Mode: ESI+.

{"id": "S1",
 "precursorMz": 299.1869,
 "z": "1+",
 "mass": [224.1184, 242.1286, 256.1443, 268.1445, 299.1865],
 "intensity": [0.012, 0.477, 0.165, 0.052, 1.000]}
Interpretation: Ion C17H23N4O+, likely [M+H]+ of C17H22N4O; structure open. Retention time: 1.2 min.

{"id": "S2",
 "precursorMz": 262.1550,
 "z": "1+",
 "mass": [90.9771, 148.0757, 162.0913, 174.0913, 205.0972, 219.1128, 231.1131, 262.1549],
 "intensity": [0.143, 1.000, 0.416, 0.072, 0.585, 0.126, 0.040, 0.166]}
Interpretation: Composition C14H20N3O2+; not identified further. Retention time: 1.5 min.

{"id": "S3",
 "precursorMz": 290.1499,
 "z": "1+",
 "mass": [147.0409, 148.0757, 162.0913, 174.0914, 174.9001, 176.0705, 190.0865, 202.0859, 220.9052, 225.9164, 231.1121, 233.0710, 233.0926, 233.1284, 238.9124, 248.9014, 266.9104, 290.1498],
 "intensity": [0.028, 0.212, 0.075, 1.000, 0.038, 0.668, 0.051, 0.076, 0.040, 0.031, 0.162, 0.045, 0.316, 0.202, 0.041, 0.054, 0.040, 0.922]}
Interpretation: Tentative composition C15H20N3O3+. Retention time: 1.7 min.

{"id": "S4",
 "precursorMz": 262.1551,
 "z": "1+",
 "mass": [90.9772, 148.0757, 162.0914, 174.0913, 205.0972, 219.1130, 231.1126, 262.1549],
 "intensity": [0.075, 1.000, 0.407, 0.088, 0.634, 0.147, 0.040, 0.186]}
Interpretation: Composition C14H20N3O2+; not identified further. Retention time: 2.0 min.

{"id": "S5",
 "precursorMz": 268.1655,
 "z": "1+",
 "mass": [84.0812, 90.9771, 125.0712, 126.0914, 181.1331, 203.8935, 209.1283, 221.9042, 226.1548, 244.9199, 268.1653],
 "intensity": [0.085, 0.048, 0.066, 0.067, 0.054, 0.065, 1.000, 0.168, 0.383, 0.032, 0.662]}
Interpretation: Ion C13H22N3O3+, likely [M+H]+ of C13H21N3O3; structure open. Retention time: 2.4 min.
Possible structures for C13H21N3O3 [M+H]+ (probability): CC(=O)NCCCCC1NC(=O)C2CCCN2C1=O (in silico): 21%; other: 79%

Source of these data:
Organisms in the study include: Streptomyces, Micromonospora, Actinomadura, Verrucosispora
Mass spectrometer: Q Exactive
Sample metadata: time: 7 days; material: bacterial culture crude extract; strain: PTE-066; method: Q Exactive, C18, positive mode; extract: ethyl acetate; medium: medium A1
Project: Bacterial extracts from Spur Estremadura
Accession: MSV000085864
